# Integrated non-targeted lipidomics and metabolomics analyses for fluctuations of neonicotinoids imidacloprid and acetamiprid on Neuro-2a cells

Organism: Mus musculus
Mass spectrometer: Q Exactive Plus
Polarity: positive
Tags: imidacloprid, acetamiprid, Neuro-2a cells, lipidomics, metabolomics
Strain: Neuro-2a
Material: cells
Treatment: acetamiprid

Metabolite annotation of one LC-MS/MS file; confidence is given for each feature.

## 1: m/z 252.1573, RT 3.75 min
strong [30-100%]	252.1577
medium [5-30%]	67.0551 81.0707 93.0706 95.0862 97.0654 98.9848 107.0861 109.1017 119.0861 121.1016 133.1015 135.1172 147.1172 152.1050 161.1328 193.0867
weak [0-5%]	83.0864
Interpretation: Best structure, with high confidence: Icaridin, CCC(C)OC(=O)N1CCCCC1CCO (C12H23NO3, [M+Na]+). Another ion of the same compound would help confirm this.
Peaks:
m/z 252.1577 C12H23NNaO3+ (precursor)
m/z 161.1328 C12H17+ loss of H6NNaO3
m/z 152.1050 C7H15NNaO+
m/z 147.1172 C11H15+
m/z 135.1172 C10H15+
m/z 133.1015 C10H13+
m/z 121.1016 C9H13+
m/z 119.0861 C9H11+
m/z 109.1017 C8H13+
m/z 107.0861 C8H11+
m/z 97.0654 C6H9O+
m/z 95.0862 C7H11+
m/z 93.0706 C7H9+
m/z 83.0864 C6H11+
m/z 81.0707 C6H9+
m/z 67.0551 C5H7+

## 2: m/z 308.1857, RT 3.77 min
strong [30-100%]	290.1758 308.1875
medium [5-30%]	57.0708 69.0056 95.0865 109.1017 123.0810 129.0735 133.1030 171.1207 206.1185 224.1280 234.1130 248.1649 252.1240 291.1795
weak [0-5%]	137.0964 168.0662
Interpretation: Ion formula probably C17H26NO4+.
Peaks:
m/z 308.1875 C17H26NO4+ (precursor)
m/z 290.1758 C17H24NO3+ loss of H2O
m/z 252.1240 C13H18NO4+ loss of C4H8
m/z 248.1649 C15H22NO2+ loss of C2H4O2
m/z 234.1130 C13H16NO3+ loss of C4H10O
m/z 206.1185 C12H16NO2+
m/z 168.0662 C8H10NO3+
m/z 137.0964 C9H13O+
m/z 123.0810 C8H11O+
m/z 109.1017 C8H13+
m/z 95.0865 C7H11+
m/z 57.0708 C4H9+

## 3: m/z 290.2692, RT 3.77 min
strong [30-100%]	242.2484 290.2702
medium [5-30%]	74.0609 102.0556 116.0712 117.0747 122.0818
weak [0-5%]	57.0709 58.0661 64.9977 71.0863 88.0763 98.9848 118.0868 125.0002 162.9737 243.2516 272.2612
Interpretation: Composition C16H36NO3+; not identified further.
Peaks:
m/z 290.2702 C16H36NO3+ (precursor)
m/z 242.2484 C15H32NO+ loss of CH4O2
m/z 122.0818 C4H12NO3+
m/z 118.0868 C5H12NO2+
m/z 116.0712 C5H10NO2+
m/z 102.0556 C4H8NO2+
m/z 88.0763 C4H10NO+
m/z 74.0609 C3H8NO+
m/z 71.0863 C5H11+
m/z 58.0661 C3H8N+
m/z 57.0709 C4H9+

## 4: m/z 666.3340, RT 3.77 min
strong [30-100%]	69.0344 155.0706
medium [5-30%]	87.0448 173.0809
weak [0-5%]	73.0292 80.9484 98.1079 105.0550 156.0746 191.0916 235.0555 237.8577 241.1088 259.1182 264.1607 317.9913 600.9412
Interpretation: C30H52NO15+; most likely C30H48O15 as [M+NH4]+. No structure assigned. Class: Carboxylic acids and derivatives.
Peaks:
m/z 173.0809 C8H13O4+
m/z 155.0706 C8H11O3+
m/z 87.0448 C4H7O2+
m/z 69.0344 C4H5O+
Structure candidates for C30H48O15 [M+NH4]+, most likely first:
0.17 CCOC(=O)CC(C)OC(=O)CC(C)OC(=O)CC(C)OC(=O)CC(C)OC(=O)CC(C)OC(=O)CC(C)OC(=O)CC(C)O (in silico)
0.83 other

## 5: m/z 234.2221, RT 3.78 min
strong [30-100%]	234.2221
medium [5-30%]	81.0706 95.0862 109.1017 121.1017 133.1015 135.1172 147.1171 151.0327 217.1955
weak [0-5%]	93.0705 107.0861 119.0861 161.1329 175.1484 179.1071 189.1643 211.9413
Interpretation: Composition C16H28N+; not identified further.
Peaks:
m/z 234.2221 C16H28N+ (precursor)
m/z 217.1955 C16H25+ loss of NH3
m/z 189.1643 C14H21+ loss of C2H7N
m/z 175.1484 C13H19+ loss of C3H9N
m/z 161.1329 C12H17+ loss of C4H11N
m/z 147.1171 C11H15+ loss of C5H13N
m/z 135.1172 C10H15+ loss of C6H13N
m/z 133.1015 C10H13+
m/z 121.1017 C9H13+
m/z 119.0861 C9H11+
m/z 109.1017 C8H13+
m/z 107.0861 C8H11+
m/z 95.0862 C7H11+
m/z 93.0705 C7H9+
m/z 81.0706 C6H9+

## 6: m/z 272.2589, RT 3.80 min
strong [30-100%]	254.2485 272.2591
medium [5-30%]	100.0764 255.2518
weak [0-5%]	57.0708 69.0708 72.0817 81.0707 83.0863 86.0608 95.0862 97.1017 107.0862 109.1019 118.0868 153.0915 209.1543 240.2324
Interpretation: C16H34NO2+; most likely C16H33NO2 as [M+H]+. No structure assigned.
Peaks:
m/z 272.2591 C16H34NO2+ (precursor)
m/z 254.2485 C16H32NO+ loss of H2O
m/z 100.0764 C5H10NO+
Structure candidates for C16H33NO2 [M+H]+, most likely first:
0.11 CCCCCCCCCCCCN1CCOC(O)C1 (in silico)
0.89 other

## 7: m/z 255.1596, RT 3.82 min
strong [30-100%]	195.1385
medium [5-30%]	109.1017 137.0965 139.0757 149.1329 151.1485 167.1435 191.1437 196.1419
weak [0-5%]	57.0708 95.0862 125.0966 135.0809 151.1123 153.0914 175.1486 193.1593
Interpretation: Composition C14H23O4+; not identified further.
Peaks:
m/z 195.1385 C12H19O2+ loss of C2H4O2
m/z 193.1593 C13H21O+ loss of CH2O3
m/z 191.1437 C13H19O+ loss of CH2O2 + H2O
m/z 167.1435 C11H19O+ loss of C3H4O3
m/z 151.1485 C11H19+
m/z 149.1329 C11H17+
m/z 139.0757 C8H11O2+
m/z 137.0965 C9H13O+
m/z 109.1017 C8H13+
m/z 57.0708 C4H9+

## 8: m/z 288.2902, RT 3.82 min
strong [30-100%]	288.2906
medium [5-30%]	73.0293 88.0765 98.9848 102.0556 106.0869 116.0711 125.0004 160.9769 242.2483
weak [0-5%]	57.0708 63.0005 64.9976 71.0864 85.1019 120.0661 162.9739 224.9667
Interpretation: Composition C17H38NO2+; not identified further.
Peaks:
m/z 288.2906 C17H38NO2+ (precursor)
m/z 242.2483 C15H32NO+ loss of C2H6O
m/z 85.1019 C6H13+
m/z 73.0293 C3H5O2+
m/z 71.0864 C5H11+
m/z 57.0708 C4H9+

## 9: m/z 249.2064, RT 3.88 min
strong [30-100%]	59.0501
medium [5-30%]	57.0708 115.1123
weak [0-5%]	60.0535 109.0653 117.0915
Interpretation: C13H29O4+; most likely C13H28O4 as [M+H]+. No structure assigned. Class: Organooxygen compounds.
Peaks:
m/z 115.1123 C7H15O+
m/z 59.0501 C3H7O+
m/z 57.0708 C4H9+
Structure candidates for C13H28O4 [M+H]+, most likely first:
0.11 Tri(propylene glycol) butyl ether, CCCCOCC(C)OCC(C)OCC(C)O
0.04 2-[2-(2-butoxypropoxy)propoxy]propan-1-ol, CCCCOC(C)COC(C)COC(C)CO
0.03 3-[3-(3-butoxypropoxy)propoxy]propan-1-ol, CCCCOCCCOCCCOCCCO
0.82 other

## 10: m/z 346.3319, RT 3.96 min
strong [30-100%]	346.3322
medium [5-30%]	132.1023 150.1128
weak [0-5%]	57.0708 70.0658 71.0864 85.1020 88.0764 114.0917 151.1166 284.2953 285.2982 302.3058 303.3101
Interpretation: Composition C20H44NO3+; not identified further. Class: Organonitrogen compounds.
Peaks:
m/z 346.3322 C20H44NO3+ (precursor)
m/z 302.3058 C18H40NO2+ loss of C2H4O
m/z 284.2953 C18H38NO+ loss of C2H6O2
m/z 150.1128 C6H16NO3+
m/z 132.1023 C6H14NO2+
m/z 114.0917 C6H12NO+
m/z 88.0764 C4H10NO+
m/z 71.0864 C5H11+
m/z 57.0708 C4H9+

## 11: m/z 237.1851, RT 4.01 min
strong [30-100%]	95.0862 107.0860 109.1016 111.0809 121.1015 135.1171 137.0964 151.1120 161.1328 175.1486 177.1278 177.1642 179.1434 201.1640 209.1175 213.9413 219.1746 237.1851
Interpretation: Composition C15H25O2+; not identified further. Class: Prenol lipids.
Peaks:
m/z 237.1851 C15H25O2+ (precursor)
m/z 219.1746 C15H23O+ loss of H2O
m/z 201.1640 C15H21+ loss of 2 H2O
m/z 179.1434 C12H19O+ loss of C3H6O
m/z 177.1642 C13H21+ loss of C2H4O2
m/z 177.1278 C12H17O+ loss of C3H8O
m/z 175.1486 C13H19+ loss of C2H6O2
m/z 161.1328 C12H17+ loss of C3H8O2
m/z 151.1120 C10H15O+ loss of C5H10O
m/z 137.0964 C9H13O+
m/z 135.1171 C10H15+
m/z 121.1015 C9H13+
m/z 111.0809 C7H11O+
m/z 109.1016 C8H13+
m/z 107.0860 C8H11+
m/z 95.0862 C7H11+

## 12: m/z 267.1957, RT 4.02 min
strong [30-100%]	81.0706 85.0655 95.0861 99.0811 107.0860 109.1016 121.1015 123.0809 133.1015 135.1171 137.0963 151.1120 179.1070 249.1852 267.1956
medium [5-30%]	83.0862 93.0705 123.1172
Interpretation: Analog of FA 18:3;O; mass difference -28.0313, -C2H4. That gives C16H26O3 ([M+H]+). Treat the relationship as a lead only.
Peaks:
m/z 267.1956 C16H27O3+ (precursor)
m/z 249.1852 C16H25O2+ loss of H2O
m/z 151.1120 C10H15O+
m/z 137.0963 C9H13O+
m/z 135.1171 C10H15+
m/z 133.1015 C10H13+
m/z 123.1172 C9H15+
m/z 123.0809 C8H11O+
m/z 121.1015 C9H13+
m/z 109.1016 C8H13+
m/z 107.0860 C8H11+
m/z 99.0811 C6H11O+
m/z 95.0861 C7H11+
m/z 93.0705 C7H9+
m/z 85.0655 C5H9O+
m/z 83.0862 C6H11+
m/z 81.0706 C6H9+

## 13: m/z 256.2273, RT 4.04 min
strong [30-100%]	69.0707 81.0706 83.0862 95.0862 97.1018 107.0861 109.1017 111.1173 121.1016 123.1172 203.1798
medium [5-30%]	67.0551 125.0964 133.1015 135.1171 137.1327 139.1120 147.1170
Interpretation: Composition C15H30NO2+; not identified further.
Peaks:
m/z 203.1798 C15H23+ loss of 2 H2O + NH3
m/z 139.1120 C9H15O+
m/z 137.1327 C10H17+
m/z 135.1171 C10H15+
m/z 133.1015 C10H13+
m/z 125.0964 C8H13O+
m/z 123.1172 C9H15+
m/z 121.1016 C9H13+
m/z 111.1173 C8H15+
m/z 109.1017 C8H13+
m/z 107.0861 C8H11+
m/z 97.1018 C7H13+
m/z 95.0862 C7H11+
m/z 83.0862 C6H11+
m/z 81.0706 C6H9+
m/z 69.0707 C5H9+
m/z 67.0551 C5H7+

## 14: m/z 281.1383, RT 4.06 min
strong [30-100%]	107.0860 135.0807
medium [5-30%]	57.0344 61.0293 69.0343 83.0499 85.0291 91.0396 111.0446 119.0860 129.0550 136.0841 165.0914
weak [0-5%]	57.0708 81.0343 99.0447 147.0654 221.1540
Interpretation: Composition C15H21O5+; not identified further.
Peaks:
m/z 165.0914 C10H13O2+
m/z 147.0654 C6H11O4+
m/z 135.0807 C9H11O+
m/z 129.0550 C6H9O3+
m/z 119.0860 C9H11+
m/z 111.0446 C6H7O2+
m/z 107.0860 C8H11+
m/z 99.0447 C5H7O2+
m/z 91.0396 C3H7O3+
m/z 85.0291 C4H5O2+
m/z 83.0499 C5H7O+
m/z 81.0343 C5H5O+
m/z 69.0343 C4H5O+
m/z 61.0293 C2H5O2+
m/z 57.0708 C4H9+
m/z 57.0344 C3H5O+
Structure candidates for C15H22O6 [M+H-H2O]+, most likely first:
0.27 Cc1ccc(C2OC(CO)C(O)C(C(O)CO)O2)cc1C
0.09 Cc1ccc(C2OCC(O)C(C(O)C(O)CO)O2)cc1C
0.07 Cc1ccc(C2OCC(O)C(C(O)C(O)CO)O2)c(C)c1
0.57 other

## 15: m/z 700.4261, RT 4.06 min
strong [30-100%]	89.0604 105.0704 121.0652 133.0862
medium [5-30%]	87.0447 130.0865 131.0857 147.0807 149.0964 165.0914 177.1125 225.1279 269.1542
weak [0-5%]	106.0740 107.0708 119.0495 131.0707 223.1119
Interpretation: C36H62NO12+; most likely C36H58O12 as [M+NH4]+. No structure assigned.
Peaks:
m/z 269.1542 C18H21O2+
m/z 225.1279 C16H17O+
m/z 223.1119 C16H15O+
m/z 177.1125 C8H17O4+
m/z 165.0914 C10H13O2+
m/z 149.0964 C10H13O+
m/z 147.0807 C10H11O+
m/z 133.0862 C6H13O3+
m/z 131.0857 C10H11+
m/z 131.0707 C6H11O3+
m/z 121.0652 C8H9O+
m/z 119.0495 C8H7O+
m/z 107.0708 C4H11O3+
m/z 105.0704 C8H9+
m/z 89.0604 C4H9O2+
m/z 87.0447 C4H7O2+

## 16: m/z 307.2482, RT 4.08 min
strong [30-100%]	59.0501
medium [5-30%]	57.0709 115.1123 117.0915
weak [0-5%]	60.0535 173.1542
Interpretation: C16H35O5+; most likely C16H34O5 as [M+H]+. No structure assigned. Class: Organooxygen compounds.
Peaks:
m/z 117.0915 C6H13O2+
m/z 115.1123 C7H15O+
m/z 59.0501 C3H7O+
m/z 57.0709 C4H9+
Structure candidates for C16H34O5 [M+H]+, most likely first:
0.30 CCCCOCC(C)OCC(C)OCC(C)OCC(C)O
0.24 3-[3-[3-(3-butoxypropoxy)propoxy]propoxy]propan-1-ol, CCCCOCCCOCCCOCCCOCCCO
0.05 2-[2-[2-(2-butoxypropoxy)propoxy]propoxy]propan-1-ol, CCCCOC(C)COC(C)COC(C)COC(C)CO
0.41 other

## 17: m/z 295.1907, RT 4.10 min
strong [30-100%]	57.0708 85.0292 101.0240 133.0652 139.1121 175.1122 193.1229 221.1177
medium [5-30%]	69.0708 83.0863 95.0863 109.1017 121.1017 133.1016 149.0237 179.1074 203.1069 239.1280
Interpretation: Composition C17H27O4+; not identified further.
Peaks:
m/z 239.1280 C13H19O4+ loss of C4H8
m/z 221.1177 C13H17O3+ loss of C4H10O
m/z 193.1229 C12H17O2+
m/z 179.1074 C11H15O2+
m/z 175.1122 C12H15O+
m/z 149.0237 C8H5O3+
m/z 139.1121 C9H15O+
m/z 133.1016 C10H13+
m/z 133.0652 C9H9O+
m/z 121.1017 C9H13+
m/z 109.1017 C8H13+
m/z 101.0240 C4H5O3+
m/z 95.0863 C7H11+
m/z 85.0292 C4H5O2+
m/z 83.0863 C6H11+
m/z 69.0708 C5H9+
m/z 57.0708 C4H9+

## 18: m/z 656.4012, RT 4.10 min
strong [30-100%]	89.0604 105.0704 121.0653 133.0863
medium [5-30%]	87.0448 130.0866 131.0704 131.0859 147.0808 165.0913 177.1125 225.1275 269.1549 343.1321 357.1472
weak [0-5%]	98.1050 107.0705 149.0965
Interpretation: C34H58NO11+; most likely C34H54O11 as [M+NH4]+. No structure assigned.
Peaks:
m/z 269.1549 C18H21O2+
m/z 177.1125 C8H17O4+
m/z 165.0913 C10H13O2+
m/z 149.0965 C10H13O+
m/z 147.0808 C10H11O+
m/z 133.0863 C6H13O3+
m/z 131.0859 C10H11+
m/z 131.0704 C6H11O3+
m/z 121.0653 C8H9O+
m/z 105.0704 C8H9+
m/z 89.0604 C4H9O2+
m/z 87.0448 C4H7O2+
Structure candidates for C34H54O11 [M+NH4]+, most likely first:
0.08 CC(c1ccccc1)c1ccc(OCCOCCOCCOCCOCCOCCOCCOCCOCCOCCO)cc1 (in silico)
0.03 CC(c1ccccc1)c1ccccc1OCCOCCOCCOCCOCCOCCOCCOCCOCCOCCO (in silico)
0.89 other

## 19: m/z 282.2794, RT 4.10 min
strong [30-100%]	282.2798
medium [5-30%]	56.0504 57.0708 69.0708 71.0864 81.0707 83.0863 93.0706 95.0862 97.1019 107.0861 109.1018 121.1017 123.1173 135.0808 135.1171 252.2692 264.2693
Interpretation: Composition C18H36NO+; not identified further.
Peaks:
m/z 282.2798 C18H36NO+ (precursor)
m/z 264.2693 C18H34N+ loss of H2O
m/z 252.2692 C17H34N+ loss of CH2O
m/z 135.1171 C10H15+
m/z 123.1173 C9H15+
m/z 121.1017 C9H13+
m/z 109.1018 C8H13+
m/z 107.0861 C8H11+
m/z 97.1019 C7H13+
m/z 95.0862 C7H11+
m/z 93.0706 C7H9+
m/z 83.0863 C6H11+
m/z 81.0707 C6H9+
m/z 71.0864 C5H11+
m/z 69.0708 C5H9+
m/z 57.0708 C4H9+
m/z 56.0504 C3H6N+

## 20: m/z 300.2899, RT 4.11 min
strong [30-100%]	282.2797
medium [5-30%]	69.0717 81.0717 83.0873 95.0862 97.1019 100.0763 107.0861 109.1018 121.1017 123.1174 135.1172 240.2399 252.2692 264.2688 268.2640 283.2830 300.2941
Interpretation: Composition C18H38NO2+; not identified further.
Peaks:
m/z 300.2941 C18H38NO2+ (precursor)
m/z 282.2797 C18H36NO+ loss of H2O
m/z 268.2640 C17H34NO+ loss of CH4O
m/z 264.2688 C18H34N+ loss of 2 H2O
m/z 252.2692 C17H34N+ loss of CH4O2
m/z 135.1172 C10H15+
m/z 123.1174 C9H15+
m/z 121.1017 C9H13+
m/z 109.1018 C8H13+
m/z 107.0861 C8H11+
m/z 100.0763 C5H10NO+
m/z 97.1019 C7H13+
m/z 95.0862 C7H11+

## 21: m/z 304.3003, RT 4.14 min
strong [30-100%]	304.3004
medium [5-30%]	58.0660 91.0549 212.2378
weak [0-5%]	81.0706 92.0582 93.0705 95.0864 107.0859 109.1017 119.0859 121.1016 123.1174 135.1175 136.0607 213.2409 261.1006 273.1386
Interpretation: [M]+ of C21H38N: Benzododecinium, CCCCCCCCCCCC[N+](C)(C)Cc1ccccc1, or an isomer much like it.
Peaks:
m/z 304.3004 C21H38N+ (precursor)
m/z 212.2378 C14H30N+ loss of C7H8
m/z 135.1175 C10H15+
m/z 123.1174 C9H15+
m/z 121.1016 C9H13+
m/z 119.0859 C9H11+
m/z 109.1017 C8H13+
m/z 107.0859 C8H11+
m/z 95.0864 C7H11+
m/z 93.0705 C7H9+
m/z 91.0549 C7H7+
m/z 81.0706 C6H9+
m/z 58.0660 C3H8N+
Structure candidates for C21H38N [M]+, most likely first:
1.00 Benzododecinium, CCCCCCCCCCCC[N+](C)(C)Cc1ccccc1
0.00 other

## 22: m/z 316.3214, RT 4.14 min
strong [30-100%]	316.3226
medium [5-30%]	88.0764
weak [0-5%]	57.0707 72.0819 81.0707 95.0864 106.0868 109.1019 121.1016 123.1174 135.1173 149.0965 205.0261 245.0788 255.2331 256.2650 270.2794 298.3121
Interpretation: Composition C19H42NO2+; not identified further.
Peaks:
m/z 316.3226 C19H42NO2+ (precursor)
m/z 298.3121 C19H40NO+ loss of H2O
m/z 270.2794 C17H36NO+ loss of C2H6O
m/z 256.2650 C16H34NO+ loss of C3H8O
m/z 135.1173 C10H15+
m/z 123.1174 C9H15+
m/z 121.1016 C9H13+
m/z 109.1019 C8H13+
m/z 95.0864 C7H11+
m/z 81.0707 C6H9+
m/z 57.0707 C4H9+

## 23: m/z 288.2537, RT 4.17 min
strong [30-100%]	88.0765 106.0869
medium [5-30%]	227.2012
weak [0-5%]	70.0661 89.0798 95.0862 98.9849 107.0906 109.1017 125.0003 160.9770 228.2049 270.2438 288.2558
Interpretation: Level 2: Lauryl diethanolamide | C16H33NO3 | [M+H]+ | CCCCCCCCCCCC(=O)N(CCO)CCO Chain, branch and double-bond positions are not determined.
Peaks:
m/z 288.2558 C16H34NO3+ (precursor)
m/z 270.2438 C16H32NO2+ loss of H2O
m/z 227.2012 C14H27O2+ loss of C2H7NO
m/z 109.1017 C8H13+
m/z 106.0869 C4H12NO2+
m/z 95.0862 C7H11+
m/z 88.0765 C4H10NO+
m/z 70.0661 C4H8N+

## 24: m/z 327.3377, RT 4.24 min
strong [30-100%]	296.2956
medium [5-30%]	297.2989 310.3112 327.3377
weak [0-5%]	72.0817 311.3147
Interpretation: C20H43N2O+; most likely C20H42N2O as [M+H]+. No structure assigned.
Peaks:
m/z 327.3377 C20H43N2O+ (precursor)
m/z 310.3112 C20H40NO+ loss of NH3
m/z 296.2956 C19H38NO+ loss of CH5N
Structure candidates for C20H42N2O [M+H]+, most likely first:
0.29 N-[3-(methylamino)propyl]hexadecanamide, CCCCCCCCCCCCCCCC(=O)NCCCNC
0.71 other

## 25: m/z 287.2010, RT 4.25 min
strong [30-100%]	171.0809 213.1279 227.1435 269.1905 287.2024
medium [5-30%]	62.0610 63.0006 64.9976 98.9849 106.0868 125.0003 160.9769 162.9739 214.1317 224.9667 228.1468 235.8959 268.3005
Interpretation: C19H27O2+; most likely C19H26O2 as [M+H]+. No structure assigned.
Peaks:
m/z 287.2024 C19H27O2+ (precursor)
m/z 269.1905 C19H25O+ loss of H2O
m/z 227.1435 C16H19O+ loss of C3H8O
m/z 213.1279 C15H17O+ loss of C4H10O
m/z 171.0809 C12H11O+

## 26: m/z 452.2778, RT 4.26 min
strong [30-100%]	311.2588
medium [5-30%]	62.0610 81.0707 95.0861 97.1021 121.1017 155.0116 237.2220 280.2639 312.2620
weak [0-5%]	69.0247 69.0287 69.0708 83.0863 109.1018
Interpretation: Lipid: LPE 16:1 (C21H42NO7P, [M+H]+).
Peaks:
m/z 311.2588 C19H35O3+
m/z 280.2639 C18H34NO+
m/z 237.2220 C16H29O+
m/z 155.0116 C3H8O5P+
m/z 121.1017 C9H13+
m/z 97.1021 C7H13+
m/z 95.0861 C7H11+
m/z 83.0863 C6H11+
m/z 81.0707 C6H9+
m/z 62.0610 C2H8NO+

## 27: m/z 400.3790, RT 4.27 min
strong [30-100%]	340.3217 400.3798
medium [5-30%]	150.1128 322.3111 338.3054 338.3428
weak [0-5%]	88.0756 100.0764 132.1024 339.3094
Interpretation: Composition C24H50NO3+; not identified further.
Peaks:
m/z 400.3798 C24H50NO3+ (precursor)
m/z 340.3217 C21H42NO2+ loss of C3H8O
m/z 338.3428 C22H44NO+ loss of C2H6O2
m/z 322.3111 C21H40NO+ loss of C3H10O2
m/z 150.1128 C6H16NO3+
m/z 132.1024 C6H14NO2+
Structure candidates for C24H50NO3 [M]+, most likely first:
0.11 tris(2-hydroxyethyl)-[(Z)-octadec-9-enyl]azanium, CCCCCCCCC=CCCCCCCCC[N+](CCO)(CCO)CCO
0.89 other

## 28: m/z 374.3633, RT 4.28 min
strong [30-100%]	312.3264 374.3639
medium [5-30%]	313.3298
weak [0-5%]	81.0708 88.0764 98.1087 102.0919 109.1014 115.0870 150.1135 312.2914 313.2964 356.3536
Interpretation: Ion formula probably C22H48NO3+.
Peaks:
m/z 374.3639 C22H48NO3+ (precursor)
m/z 356.3536 C22H46NO2+ loss of H2O
m/z 312.3264 C20H42NO+ loss of C2H6O2
m/z 312.2914 C19H38NO2+ loss of C3H10O
m/z 102.0919 C5H12NO+
m/z 88.0764 C4H10NO+
Structure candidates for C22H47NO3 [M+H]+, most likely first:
0.49 2-[hexadecyl-[2-(2-hydroxyethoxy)ethyl]amino]ethanol, CCCCCCCCCCCCCCCCN(CCO)CCOCCO
0.51 other

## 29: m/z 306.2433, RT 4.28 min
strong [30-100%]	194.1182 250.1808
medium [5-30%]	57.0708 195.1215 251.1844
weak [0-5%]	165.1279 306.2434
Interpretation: Composition C19H32NO2+; not identified further. Class: Benzene and substituted derivatives.
Peaks:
m/z 306.2434 C19H32NO2+ (precursor)
m/z 250.1808 C15H24NO2+ loss of C4H8
m/z 194.1182 C11H16NO2+
m/z 165.1279 C11H17O+
m/z 57.0708 C4H9+
